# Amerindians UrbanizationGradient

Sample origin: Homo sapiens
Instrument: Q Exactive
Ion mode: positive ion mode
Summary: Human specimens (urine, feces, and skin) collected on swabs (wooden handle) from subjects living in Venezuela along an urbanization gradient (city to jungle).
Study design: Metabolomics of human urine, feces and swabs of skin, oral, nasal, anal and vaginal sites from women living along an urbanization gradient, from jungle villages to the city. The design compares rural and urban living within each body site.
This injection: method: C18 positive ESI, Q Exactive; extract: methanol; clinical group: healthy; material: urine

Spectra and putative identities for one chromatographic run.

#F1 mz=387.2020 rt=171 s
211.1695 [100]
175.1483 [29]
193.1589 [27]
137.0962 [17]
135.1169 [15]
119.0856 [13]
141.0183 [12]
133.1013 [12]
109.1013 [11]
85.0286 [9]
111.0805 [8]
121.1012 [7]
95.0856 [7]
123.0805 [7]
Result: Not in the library, but it fragments like 2-Cyclohexen-1-one, 3-[3-(beta-D-glucopyranosyloxy)butyl]-2,4,4-trimethyl- (CC(CC=C1C(C)C(=O)CCC1(C)C)OC1OC(CO)C(O)C(O)C1O) offset by +13.9793 = +O -H2. That gives C19H30O8 ([M+H]+). Likely change: CH2 oxidized to a carbonyl. The link is tentative.
Fragment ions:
85.0286 C4H5O2+
95.0856 C7H11+
109.1013 C8H13+
111.0805 C7H11O+
119.0856 C9H11+
121.1012 C9H13+
123.0805 C8H11O+
133.1013 C10H13+
135.1169 C10H15+
137.0962 C9H13O+
141.0183 C6H5O4+
175.1483 C13H19+
193.1589 C13H21O+
211.1695 C13H23O2+

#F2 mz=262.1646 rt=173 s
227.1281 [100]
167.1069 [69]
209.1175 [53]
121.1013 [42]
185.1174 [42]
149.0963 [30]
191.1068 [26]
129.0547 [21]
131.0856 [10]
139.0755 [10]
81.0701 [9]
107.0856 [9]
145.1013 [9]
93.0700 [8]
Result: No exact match. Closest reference: FA 13:1;O3 ([M+NH4]+ 278.1962), shifted by -16.0313 (-CH4). That gives C12H20O5 ([M+NH4]+). The link is tentative.
Fragment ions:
81.0701 C6H9+
93.0700 C7H9+
107.0856 C8H11+
121.1013 C9H13+
131.0856 C10H11+
139.0755 C8H11O2+
145.1013 C11H13+
149.0963 C10H13O+
167.1069 C10H15O2+ loss of C2H9NO3
185.1174 C10H17O3+ loss of C2H7NO2
191.1068 C12H15O2+ loss of H9NO3
209.1175 C12H17O3+ loss of 2 H2O + NH3
227.1281 C12H19O4+ loss of H2O + NH3

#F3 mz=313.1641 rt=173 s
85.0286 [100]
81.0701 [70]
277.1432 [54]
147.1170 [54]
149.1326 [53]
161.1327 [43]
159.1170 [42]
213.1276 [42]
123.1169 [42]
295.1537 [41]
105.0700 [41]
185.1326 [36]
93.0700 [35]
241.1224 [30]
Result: Tentative composition C16H25O6+. (p = 0.79).
Fragment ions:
81.0701 C6H9+
85.0286 C4H5O2+
93.0700 C7H9+
105.0700 C8H9+
123.1169 C9H15+
147.1170 C11H15+
149.1326 C11H17+
159.1170 C12H15+
161.1327 C12H17+
185.1326 C14H17+
213.1276 C15H17O+
241.1224 C16H17O2+ loss of H8O4
277.1432 C16H21O4+ loss of 2 H2O
295.1537 C16H23O5+ loss of H2O

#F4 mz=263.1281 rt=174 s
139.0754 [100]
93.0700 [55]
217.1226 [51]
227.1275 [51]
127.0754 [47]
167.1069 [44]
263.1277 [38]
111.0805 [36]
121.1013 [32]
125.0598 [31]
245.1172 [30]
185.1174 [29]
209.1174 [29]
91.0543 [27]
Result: The ion is C15H19O4+. (p = 1.00).
Fragment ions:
91.0543 C7H7+
93.0700 C7H9+
111.0805 C7H11O+
121.1013 C9H13+
125.0598 C7H9O2+
127.0754 C7H11O2+
139.0754 C8H11O2+
167.1069 C10H15O2+ loss of C5H4O2
209.1174 C12H17O3+ loss of C3H2O
217.1226 C14H17O2+ loss of CH2O2
245.1172 C15H17O3+ loss of H2O
263.1277 C15H19O4+ (precursor)

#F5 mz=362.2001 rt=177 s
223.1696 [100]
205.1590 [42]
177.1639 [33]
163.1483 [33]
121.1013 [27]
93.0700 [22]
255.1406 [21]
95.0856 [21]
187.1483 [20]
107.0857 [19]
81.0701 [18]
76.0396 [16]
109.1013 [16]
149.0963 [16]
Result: Likely formula C17H31NO5S ([M+H]+, ion C17H32NO5S+). (p = 0.90).
Fragment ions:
76.0396 C2H6NO2+
81.0701 C6H9+
93.0700 C7H9+
95.0856 C7H11+
107.0857 C8H11+
109.1013 C8H13+
121.1013 C9H13+
149.0963 C10H13O+
163.1483 C12H19+
177.1639 C13H21+
187.1483 C14H19+
205.1590 C14H21O+
223.1696 C14H23O2+
255.1406 C14H23O2S+

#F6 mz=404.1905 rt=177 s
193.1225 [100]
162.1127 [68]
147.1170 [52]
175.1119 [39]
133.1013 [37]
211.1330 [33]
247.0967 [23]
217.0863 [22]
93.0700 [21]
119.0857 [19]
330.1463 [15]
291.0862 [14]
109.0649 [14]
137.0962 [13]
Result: The ion is C18H30NO9+. (p = 0.99).
Fragment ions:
93.0700 C7H9+
109.0649 C7H9O+
119.0857 C9H11+
133.1013 C10H13+
137.0962 C9H13O+
147.1170 C11H15+
162.1127 C7H16NO3+
175.1119 C12H15O+
193.1225 C12H17O2+
211.1330 C12H19O3+
217.0863 C13H13O3+
291.0862 C15H15O6+

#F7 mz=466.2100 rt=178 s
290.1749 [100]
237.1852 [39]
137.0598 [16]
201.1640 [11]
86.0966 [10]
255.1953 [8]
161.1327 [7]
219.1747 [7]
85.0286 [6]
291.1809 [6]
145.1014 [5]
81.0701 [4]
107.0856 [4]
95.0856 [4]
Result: Likely formula C23H31NO9 ([M+H]+, ion C23H32NO9+). (p = 0.92).
Fragment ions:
85.0286 C4H5O2+
86.0966 C5H12N+
137.0598 C8H9O2+
145.1014 C11H13+
161.1327 C12H17+
201.1640 C15H21+
219.1747 C15H23O+
237.1852 C15H25O2+
255.1953 C15H27O3+
290.1749 C17H24NO3+

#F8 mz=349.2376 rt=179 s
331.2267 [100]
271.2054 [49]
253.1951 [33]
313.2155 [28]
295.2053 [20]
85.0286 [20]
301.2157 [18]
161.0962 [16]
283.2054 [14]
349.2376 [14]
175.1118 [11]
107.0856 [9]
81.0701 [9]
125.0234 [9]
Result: The ion is C21H33O4+. (p = 1.00).
Fragment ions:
81.0701 C6H9+
85.0286 C4H5O2+
107.0856 C8H11+
125.0234 C6H5O3+
161.0962 C11H13O+
175.1118 C12H15O+
253.1951 C19H25+ loss of C2H8O4
271.2054 C19H27O+ loss of C2H6O3
283.2054 C20H27O+ loss of CH6O3
295.2053 C21H27O+ loss of 3 H2O
301.2157 C20H29O2+ loss of CH4O2
313.2155 C21H29O2+ loss of 2 H2O
331.2267 C21H31O3+ loss of H2O
349.2376 C21H33O4+ (precursor)

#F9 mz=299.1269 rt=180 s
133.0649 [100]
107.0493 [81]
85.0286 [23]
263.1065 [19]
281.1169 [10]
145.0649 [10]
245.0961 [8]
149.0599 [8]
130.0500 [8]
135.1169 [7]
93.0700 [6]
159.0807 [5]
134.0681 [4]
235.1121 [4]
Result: Formula C18H18O4, ion [M+H]+. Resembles Enterolactone (O=C1OCC(Cc2cccc(O)c2)C1Cc1cccc(O)c1) but not peak for peak; possibly an isomer.
Fragment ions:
107.0493 C7H7O+
133.0649 C9H9O+
145.0649 C10H9O+
149.0599 C9H9O2+
159.0807 C11H11O+
235.1121 C17H15O+ loss of CH2O2 + H2O
245.0961 C18H13O+ loss of 3 H2O
263.1065 C18H15O2+ loss of 2 H2O
281.1169 C18H17O3+ loss of H2O

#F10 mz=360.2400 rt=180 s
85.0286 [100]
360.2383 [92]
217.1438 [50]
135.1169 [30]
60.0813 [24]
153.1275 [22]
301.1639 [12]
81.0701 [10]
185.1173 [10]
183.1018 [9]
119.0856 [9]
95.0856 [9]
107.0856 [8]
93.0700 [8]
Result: Fragments are those of a acylcarnitine. Mass fits CAR 11:1;O2, C18H33NO6, as [M+H]+. The places of the oxygens and of any double bond are not determined.
Fragment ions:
60.0813 C3H10N+
81.0701 C6H9+
85.0286 C4H5O2+
93.0700 C7H9+
95.0856 C7H11+
107.0856 C8H11+
119.0856 C9H11+
135.1169 C10H15+
153.1275 C10H17O+
183.1018 C10H15O3+
185.1173 C10H17O3+
217.1438 C11H21O4+
301.1639 C15H25O6+ loss of C3H9N
360.2383 C18H34NO6+ (precursor)

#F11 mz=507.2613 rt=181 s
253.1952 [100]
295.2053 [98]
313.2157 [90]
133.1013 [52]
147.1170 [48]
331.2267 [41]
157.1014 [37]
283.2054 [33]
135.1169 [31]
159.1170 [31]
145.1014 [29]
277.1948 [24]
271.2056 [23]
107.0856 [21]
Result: The ion is C27H39O9+. (p = 0.92).
Ranked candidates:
Cortolone-3-glucuronide, CC12CC(OC3OC(C(=O)O)C(O)C(O)C3O)CCC1CCC1C2C(=O)CC2(C)C1CCC2(O)C(O)CO as [M+H-2H2O]+ 0.18
CC12CCC(OC3OC(C(=O)O)C(O)C(O)C3O)CC1CCC1C2C(O)CC2(C)C1CCC2(O)C(=O)CO as [M+H-2H2O]+ 0.11
CC12CC(=O)C3C(CCC4CC(OC5OC(C(=O)O)C(O)C(O)C5O)CCC43C)C1CCC2C(=O)CO as [M+H-H2O]+ 0.06
CC12CC(=O)C3C(CCC4CC(O)CCC43C)C1CCC2C(=O)COC1OC(C(=O)O)C(O)C(O)C1O as [M+H-H2O]+ 0.04
other 0.61
Fragment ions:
107.0856 C8H11+
133.1013 C10H13+
135.1169 C10H15+
145.1014 C11H13+
147.1170 C11H15+
157.1014 C12H13+
159.1170 C12H15+
253.1952 C19H25+
271.2056 C19H27O+
277.1948 C21H25+
283.2054 C20H27O+
295.2053 C21H27O+
313.2157 C21H29O2+
331.2267 C21H31O3+

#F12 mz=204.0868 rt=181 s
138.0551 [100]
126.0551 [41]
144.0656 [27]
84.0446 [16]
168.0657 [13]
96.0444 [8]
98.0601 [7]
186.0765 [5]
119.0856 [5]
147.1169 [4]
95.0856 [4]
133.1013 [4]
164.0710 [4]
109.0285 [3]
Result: The ion is C8H14NO5+. Class: Organooxygen compounds. (p = 1.00).
Fragment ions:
84.0446 C4H6NO+
95.0856 C7H11+
96.0444 C5H6NO+
98.0601 C5H8NO+
126.0551 C6H8NO2+ loss of C2H6O3
138.0551 C7H8NO2+ loss of CH6O3
144.0656 C6H10NO3+ loss of C2H4O2
168.0657 C8H10NO3+ loss of 2 H2O
186.0765 C8H12NO4+ loss of H2O
